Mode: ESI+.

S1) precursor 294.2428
strong (>30%): 294.2427 [C18H32NO2+ (precursor)] 111.0800 [C7H11O+]
medium (5-30%): 130.9733 249.1819
Assignment: Ion formula C18H32NO2+; adduct and structure open. RT 11.3 min.

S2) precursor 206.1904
strong (>30%): 206.1902 [C14H24N+ (precursor)]
medium (5-30%): 149.1195 [C10H15N+•] 163.1353 [C11H17N+•] 106.0647 [C7H8N+]
weak (<5%): 164.1427 [C11H18N+] 150.1274 [C10H16N+] 176.1431 [C12H18N+]
Assignment: Likely formula C14H23N ([M+H]+, ion C14H24N+). RT 11.6 min.

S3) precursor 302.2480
strong (>30%): 204.1746 [C14H22N+] 302.2482 [C20H32NO+ (precursor)]
medium (5-30%): 232.2058 [C16H26N+] 230.1897 [C16H24N+]
weak (<5%): 204.1967 149.8479
Assignment: Ion formula C20H32NO+; adduct and structure open. RT 12.5 min.

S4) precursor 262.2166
strong (>30%): 203.1790 [C15H23+]
medium (5-30%): 147.1163 [C11H15+] 95.0851 [C7H11+] 161.1320 [C12H17+] 121.1005 [C9H13+] 109.1005 [C8H13+] 107.0849 [C8H11+] 133.1009 [C10H13+] 119.0850 [C9H11+] 220.2062 [C15H26N+] 93.0696 [C7H9+] 81.0696 [C6H9+]
weak (<5%): 195.8422 114.8382 86.0283 116.0337
Assignment: Ion formula C17H28NO+; adduct and structure open. RT 12.8 min.

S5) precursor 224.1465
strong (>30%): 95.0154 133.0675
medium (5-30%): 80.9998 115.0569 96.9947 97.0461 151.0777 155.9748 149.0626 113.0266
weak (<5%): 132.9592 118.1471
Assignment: Not annotated. RT 13.1 min.

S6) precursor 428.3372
strong (>30%): 95.0851 [C7H11+] 319.2995 109.1007 [C8H13+] 97.1008 [C7H13+] 81.0695 [C6H9+] 83.0851 [C6H11+] 301.2888 [C22H37+] 123.1165 [C9H15+] 135.1163 [C10H15+] 121.1008 [C9H13+] 147.1165 [C11H15+] 111.1163 [C8H15+] 149.1322 [C11H17+] 161.1322 [C12H17+]
medium (5-30%): 175.1477 [C13H19+] 137.1320 [C10H17+] 133.1007 [C10H13+] 107.0851 [C8H11+]
Assignment: Ion formula C24H46NO5+; adduct and structure open. RT 13.9 min.

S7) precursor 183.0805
strong (>30%): 105.0330 [C7H5O+] 95.0487 [C6H7O+]
weak (<5%): 118.9666 95.0857 171.0512 88.9021 147.9153 90.0704 81.0693
Assignment: Ion formula C13H11O+; adduct and structure open. Class: Benzene and substituted derivatives. RT 14.7 min.

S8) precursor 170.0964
strong (>30%): 93.0570 [C6H7N+•] 170.0964 [C12H12N+ (precursor)] 92.0491 [C6H6N+ (*Nc1ccccc1)]
medium (5-30%): 153.0696 [C12H9+] 152.0619
weak (<5%): 155.0726 128.0622 127.1134 143.0854 [C11H11+]
Assignment: Neutral formula C12H11N ([M+H]+); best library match Diphenylamine, SMILES c1ccc(Nc2ccccc2)cc1. Compound class: Benzenoids / Benzene and substituted derivatives. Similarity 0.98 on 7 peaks. RT 15.0 min.

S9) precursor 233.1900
strong (>30%): 233.1898 [C16H25O+ (precursor)] 217.1583 [C15H21O+]
medium (5-30%): 161.0940
weak (<5%): 219.7599
Assignment: Ion formula C16H25O+; adduct and structure open. RT 15.0 min.

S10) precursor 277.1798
strong (>30%): 147.0436 [C9H7O2+]
medium (5-30%): 165.0543 [C9H9O3+] 203.1062 [C13H15O2+] 235.1692 [C15H23O2+]
weak (<5%): 119.0490 184.1323 204.1760
Assignment: Likely formula C17H24O3 ([M+H]+, ion C17H25O3+). Class: Cinnamic acids and derivatives. RT 15.0 min.
Possible structures for C17H24O3 [M+H]+ (probability): 0.48 3,5-Di-tert-butyl-4-hydroxycinnamic acid, (E)-, CC(C)(C)c1cc(C=CC(=O)O)cc(C(C)(C)C)c1O; 0.06 butyl 3-(4-butoxyphenyl)prop-2-enoate, CCCCOC(=O)C=Cc1ccc(OCCCC)cc1; 0.46 not listed

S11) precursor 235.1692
strong (>30%): 179.1062 [C11H15O2+ (*c1cc(C=O)cc(C(C)(C)C)c1O)] 235.1688 [C15H23O2+ (precursor)]
medium (5-30%): 123.0435 [C7H7O2+] 219.1378 [C14H19O2+]
weak (<5%): 163.0745 [C10H11O2+] 136.0872
Assignment: C15H22O2, seen as [M+H]+; assigned to 3,5-Ditert-butyl-4-hydroxybenzaldehyde, CC(C)(C)c1cc(C=O)cc(C(C)(C)C)c1O. RT 15.8 min.
Possible structures for C15H22O2 [M+H]+ (probability): 0.90 3,5-Ditert-butyl-4-hydroxybenzaldehyde, CC(C)(C)c1cc(C=O)cc(C(C)(C)C)c1O; 0.05 3,5-Di-tert-butylsalicylaldehyde, CC(C)(C)c1cc(C=O)c(O)c(C(C)(C)C)c1; 0.05 not listed

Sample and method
Instrument: Orbitrap Fusion
Method: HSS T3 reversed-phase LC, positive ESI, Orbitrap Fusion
Run type: blank
Dataset: Sorghum Root Metabolomics
